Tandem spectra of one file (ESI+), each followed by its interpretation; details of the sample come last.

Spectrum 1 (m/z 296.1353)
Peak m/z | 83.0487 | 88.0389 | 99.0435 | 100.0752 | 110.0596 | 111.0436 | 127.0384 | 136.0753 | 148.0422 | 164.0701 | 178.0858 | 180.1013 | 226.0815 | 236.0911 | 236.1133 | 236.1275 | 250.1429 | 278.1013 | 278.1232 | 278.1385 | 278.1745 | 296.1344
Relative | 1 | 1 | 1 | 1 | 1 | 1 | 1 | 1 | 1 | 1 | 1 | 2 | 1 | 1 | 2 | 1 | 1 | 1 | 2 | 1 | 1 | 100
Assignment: Formula only (level 4): C12H17N5O4, [M+H]+. tR 1.3 min.

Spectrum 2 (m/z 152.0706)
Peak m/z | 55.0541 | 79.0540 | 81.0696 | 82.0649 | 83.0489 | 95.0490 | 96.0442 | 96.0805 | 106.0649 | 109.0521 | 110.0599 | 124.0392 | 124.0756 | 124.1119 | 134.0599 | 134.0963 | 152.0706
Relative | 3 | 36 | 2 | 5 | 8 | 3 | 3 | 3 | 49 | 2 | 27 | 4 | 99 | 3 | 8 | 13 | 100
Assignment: Level 3: related to the [M+H]+ ion of 4-hydroxyphenylacetic acid, O=C(O)Cc1ccc(O)cc1, with +HN -O (-0.9840 Da). That gives C8H9NO2 ([M+H]+). The formula is firmer than the structure. tR 1.3 min.

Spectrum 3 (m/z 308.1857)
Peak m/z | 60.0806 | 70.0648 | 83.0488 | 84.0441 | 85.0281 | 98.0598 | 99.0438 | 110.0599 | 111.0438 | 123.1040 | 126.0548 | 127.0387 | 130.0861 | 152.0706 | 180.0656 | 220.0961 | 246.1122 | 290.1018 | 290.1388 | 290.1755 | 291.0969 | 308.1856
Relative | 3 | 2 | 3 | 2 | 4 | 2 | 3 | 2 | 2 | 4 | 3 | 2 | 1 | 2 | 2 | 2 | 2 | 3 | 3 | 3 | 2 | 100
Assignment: The ion is C17H26NO4+. tR 1.3 min.

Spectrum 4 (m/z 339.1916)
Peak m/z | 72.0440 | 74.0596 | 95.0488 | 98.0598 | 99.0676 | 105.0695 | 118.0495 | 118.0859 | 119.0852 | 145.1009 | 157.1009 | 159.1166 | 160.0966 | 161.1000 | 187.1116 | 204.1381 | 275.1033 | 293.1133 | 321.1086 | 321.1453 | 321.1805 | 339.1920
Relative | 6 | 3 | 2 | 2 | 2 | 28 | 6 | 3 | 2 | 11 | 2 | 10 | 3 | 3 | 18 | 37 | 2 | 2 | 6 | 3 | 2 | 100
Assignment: Ion formula probably C17H27N2O5+. This ion alone may not settle the call. tR 1.4 min.

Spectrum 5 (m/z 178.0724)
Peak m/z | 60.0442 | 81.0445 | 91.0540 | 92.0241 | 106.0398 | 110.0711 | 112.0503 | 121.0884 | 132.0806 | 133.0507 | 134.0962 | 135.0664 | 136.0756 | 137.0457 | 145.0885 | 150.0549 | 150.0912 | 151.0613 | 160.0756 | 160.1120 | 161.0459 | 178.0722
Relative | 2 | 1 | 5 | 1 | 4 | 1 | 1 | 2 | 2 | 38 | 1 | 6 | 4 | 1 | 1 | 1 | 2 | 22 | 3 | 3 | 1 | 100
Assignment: Likely formula C7H7N5O ([M+H]+, ion C7H8N5O+). tR 1.4 min.

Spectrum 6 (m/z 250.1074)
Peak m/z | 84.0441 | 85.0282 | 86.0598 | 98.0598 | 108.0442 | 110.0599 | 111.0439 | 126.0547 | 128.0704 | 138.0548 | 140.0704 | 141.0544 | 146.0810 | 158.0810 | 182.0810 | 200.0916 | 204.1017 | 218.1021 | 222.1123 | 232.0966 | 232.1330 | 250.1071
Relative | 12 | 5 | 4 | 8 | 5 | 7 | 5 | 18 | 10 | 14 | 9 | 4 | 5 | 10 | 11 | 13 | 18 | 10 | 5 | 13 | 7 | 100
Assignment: The ion is C13H16NO4+. tR 1.4 min.

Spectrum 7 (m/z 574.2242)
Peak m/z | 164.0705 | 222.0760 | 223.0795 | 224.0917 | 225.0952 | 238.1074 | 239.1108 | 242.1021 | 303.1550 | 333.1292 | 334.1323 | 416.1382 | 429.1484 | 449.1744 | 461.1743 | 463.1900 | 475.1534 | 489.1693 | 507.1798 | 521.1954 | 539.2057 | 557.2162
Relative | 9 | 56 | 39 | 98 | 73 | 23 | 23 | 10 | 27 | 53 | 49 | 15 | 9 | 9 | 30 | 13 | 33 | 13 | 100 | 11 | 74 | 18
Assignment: Unknown. tR 1.5 min.

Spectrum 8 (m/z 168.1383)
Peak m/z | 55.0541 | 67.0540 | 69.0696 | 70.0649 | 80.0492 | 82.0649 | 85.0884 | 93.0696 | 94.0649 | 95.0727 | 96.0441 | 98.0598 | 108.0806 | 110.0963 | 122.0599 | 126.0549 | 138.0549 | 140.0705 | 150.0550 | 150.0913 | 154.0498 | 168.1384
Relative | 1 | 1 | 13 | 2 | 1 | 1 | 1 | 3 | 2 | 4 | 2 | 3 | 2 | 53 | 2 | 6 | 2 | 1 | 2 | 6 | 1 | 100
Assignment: Likely formula C10H17NO ([M+H]+, ion C10H18NO+). tR 1.5 min.

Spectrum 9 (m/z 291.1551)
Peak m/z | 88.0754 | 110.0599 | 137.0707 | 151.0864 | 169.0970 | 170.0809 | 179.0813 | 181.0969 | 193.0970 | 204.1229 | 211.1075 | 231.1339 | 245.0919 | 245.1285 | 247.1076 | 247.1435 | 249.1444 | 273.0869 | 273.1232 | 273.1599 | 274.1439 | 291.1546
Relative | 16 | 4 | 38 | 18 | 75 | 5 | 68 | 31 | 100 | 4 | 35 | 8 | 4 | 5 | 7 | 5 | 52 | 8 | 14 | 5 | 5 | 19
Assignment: Likely formula C12H22N2O6 ([M+H]+, ion C12H23N2O6+). tR 1.5 min.

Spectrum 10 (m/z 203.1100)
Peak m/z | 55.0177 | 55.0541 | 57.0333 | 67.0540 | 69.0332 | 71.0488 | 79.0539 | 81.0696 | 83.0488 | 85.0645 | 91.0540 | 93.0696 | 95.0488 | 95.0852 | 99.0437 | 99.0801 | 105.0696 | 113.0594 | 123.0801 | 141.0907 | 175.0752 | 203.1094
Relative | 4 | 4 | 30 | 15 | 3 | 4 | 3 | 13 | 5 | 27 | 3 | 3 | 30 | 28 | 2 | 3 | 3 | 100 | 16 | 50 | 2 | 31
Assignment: The ion is C10H19O2S+. tR 1.6 min.

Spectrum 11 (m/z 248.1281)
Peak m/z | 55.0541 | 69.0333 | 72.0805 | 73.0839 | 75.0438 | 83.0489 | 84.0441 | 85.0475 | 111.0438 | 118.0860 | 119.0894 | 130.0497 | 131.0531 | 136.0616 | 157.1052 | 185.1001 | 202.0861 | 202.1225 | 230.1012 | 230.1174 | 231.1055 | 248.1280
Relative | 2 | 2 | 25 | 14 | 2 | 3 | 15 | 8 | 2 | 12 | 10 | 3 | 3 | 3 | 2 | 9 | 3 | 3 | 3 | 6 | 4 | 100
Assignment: The ion is C14H18NO3+. tR 1.6 min.

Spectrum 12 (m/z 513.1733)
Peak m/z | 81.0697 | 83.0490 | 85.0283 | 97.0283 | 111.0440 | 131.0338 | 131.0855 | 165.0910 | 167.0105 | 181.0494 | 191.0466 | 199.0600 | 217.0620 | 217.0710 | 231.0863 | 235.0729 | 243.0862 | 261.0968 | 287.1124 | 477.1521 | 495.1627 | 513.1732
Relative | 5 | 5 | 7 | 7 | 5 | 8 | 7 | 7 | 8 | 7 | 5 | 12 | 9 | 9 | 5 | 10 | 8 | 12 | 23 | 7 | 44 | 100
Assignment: Level 4: C20H34O13P+. tR 1.6 min.

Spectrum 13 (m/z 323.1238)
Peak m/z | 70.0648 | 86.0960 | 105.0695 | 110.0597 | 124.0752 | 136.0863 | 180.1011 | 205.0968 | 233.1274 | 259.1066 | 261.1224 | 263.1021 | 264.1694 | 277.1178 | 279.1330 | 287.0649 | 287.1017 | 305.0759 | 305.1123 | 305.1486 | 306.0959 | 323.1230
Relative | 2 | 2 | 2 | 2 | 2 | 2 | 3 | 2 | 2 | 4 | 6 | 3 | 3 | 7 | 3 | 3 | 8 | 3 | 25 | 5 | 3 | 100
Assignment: The ion is C15H19N2O6+. tR 1.6 min.

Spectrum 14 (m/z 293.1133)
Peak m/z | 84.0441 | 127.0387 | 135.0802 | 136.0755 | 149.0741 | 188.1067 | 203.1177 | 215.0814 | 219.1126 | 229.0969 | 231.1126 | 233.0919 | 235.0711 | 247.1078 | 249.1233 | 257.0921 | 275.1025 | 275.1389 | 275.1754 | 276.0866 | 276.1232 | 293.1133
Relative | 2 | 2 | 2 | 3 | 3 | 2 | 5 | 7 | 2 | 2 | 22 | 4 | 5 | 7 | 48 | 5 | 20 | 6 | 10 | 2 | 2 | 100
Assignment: The ion is C14H17N2O5+. tR 1.6 min.

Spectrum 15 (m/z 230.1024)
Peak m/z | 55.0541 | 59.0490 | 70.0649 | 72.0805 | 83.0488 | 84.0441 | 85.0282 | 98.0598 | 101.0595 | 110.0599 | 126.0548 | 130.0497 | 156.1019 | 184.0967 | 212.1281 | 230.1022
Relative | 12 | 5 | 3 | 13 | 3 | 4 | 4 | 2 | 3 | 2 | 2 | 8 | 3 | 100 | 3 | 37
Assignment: Likely formula C10H15NO5 ([M+H]+, ion C10H16NO5+). tR 1.6 min.
Structure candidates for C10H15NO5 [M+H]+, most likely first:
- 16% CC(C)C(C(=O)O)N1C(=O)CCC1C(=O)O (in silico)
- 5% CC(C)C(C(=O)O)N1CC(C(=O)O)CC1=O
- 79% something else

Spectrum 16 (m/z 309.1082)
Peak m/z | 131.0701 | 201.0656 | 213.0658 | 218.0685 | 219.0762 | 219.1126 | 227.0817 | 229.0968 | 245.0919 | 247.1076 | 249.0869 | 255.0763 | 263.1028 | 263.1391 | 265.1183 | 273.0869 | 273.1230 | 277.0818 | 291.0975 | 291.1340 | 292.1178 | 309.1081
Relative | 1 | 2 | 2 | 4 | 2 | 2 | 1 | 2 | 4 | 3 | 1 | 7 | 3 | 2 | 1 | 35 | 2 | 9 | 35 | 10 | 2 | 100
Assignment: Likely formula C14H16N2O6 ([M+H]+, ion C14H17N2O6+). tR 1.6 min.

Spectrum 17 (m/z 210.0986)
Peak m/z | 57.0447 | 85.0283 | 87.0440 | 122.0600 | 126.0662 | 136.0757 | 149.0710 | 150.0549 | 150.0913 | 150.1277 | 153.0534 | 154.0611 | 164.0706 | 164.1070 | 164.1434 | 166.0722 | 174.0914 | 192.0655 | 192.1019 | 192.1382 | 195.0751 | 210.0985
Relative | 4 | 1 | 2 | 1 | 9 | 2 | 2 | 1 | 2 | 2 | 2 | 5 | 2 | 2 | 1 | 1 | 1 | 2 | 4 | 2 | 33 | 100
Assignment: Likely formula C8H11N5O2 ([M+H]+, ion C8H12N5O2+). tR 1.7 min.
Structure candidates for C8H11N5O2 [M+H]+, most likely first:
- 8% 8-hydroxy-6-imino-1,3,9-trimethylpurin-2-one, Cn1c(=N)c2nc(O)n(C)c2n(C)c1=O
- 6% 2-amino-6-methoxy-7,9-dimethylpurin-8-one, COc1nc(N)nc2c1n(C)c(=O)n2C
- 4% 8-Aminocaffeine, Cn1c(=O)c2c(nc(N)n2C)n(C)c1=O
- 3% Cn1c(=O)c2c(nc(O)n2C)n(C)c1=N (in silico)
- 79% something else

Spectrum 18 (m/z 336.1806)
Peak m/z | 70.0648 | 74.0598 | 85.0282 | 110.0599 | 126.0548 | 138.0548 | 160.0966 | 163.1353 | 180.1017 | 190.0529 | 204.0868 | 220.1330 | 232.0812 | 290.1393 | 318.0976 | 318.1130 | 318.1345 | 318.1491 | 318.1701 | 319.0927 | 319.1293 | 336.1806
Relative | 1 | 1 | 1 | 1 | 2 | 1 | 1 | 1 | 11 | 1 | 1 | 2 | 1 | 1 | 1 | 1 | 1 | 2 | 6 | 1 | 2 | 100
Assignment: Ion formula probably C18H26NO5+. tR 1.7 min.

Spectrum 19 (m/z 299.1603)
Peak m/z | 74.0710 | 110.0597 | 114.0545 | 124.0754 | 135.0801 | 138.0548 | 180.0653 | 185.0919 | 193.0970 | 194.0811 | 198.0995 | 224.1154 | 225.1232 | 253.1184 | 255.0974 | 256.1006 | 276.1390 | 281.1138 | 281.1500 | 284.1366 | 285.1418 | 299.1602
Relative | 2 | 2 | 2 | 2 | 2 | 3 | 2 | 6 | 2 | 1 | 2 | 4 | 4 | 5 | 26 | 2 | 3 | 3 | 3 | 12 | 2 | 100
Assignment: Likely formula C14H22N2O5 ([M+H]+, ion C14H23N2O5+). tR 1.7 min.

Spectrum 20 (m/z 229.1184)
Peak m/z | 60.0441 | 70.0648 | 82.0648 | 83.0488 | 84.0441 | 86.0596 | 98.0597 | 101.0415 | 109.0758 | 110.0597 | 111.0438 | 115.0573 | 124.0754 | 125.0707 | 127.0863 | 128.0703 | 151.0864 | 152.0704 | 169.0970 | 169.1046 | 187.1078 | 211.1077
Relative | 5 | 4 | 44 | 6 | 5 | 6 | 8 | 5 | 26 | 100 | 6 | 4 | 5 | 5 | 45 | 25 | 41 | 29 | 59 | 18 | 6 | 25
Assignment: The ion is C10H17N2O4+. tR 1.7 min.
Structure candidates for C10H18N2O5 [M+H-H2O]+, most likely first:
- 5% CC(=O)NC1C(O)OC(C)C(O)C1NC(C)=O
- 5% 2,4-diacetamido-2,4,6-trideoxy-altrose, CC(=O)NC1C(C)OC(O)C(NC(C)=O)C1O
- 90% something else

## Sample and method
Acquired on: Orbitrap Fusion Lumos
Study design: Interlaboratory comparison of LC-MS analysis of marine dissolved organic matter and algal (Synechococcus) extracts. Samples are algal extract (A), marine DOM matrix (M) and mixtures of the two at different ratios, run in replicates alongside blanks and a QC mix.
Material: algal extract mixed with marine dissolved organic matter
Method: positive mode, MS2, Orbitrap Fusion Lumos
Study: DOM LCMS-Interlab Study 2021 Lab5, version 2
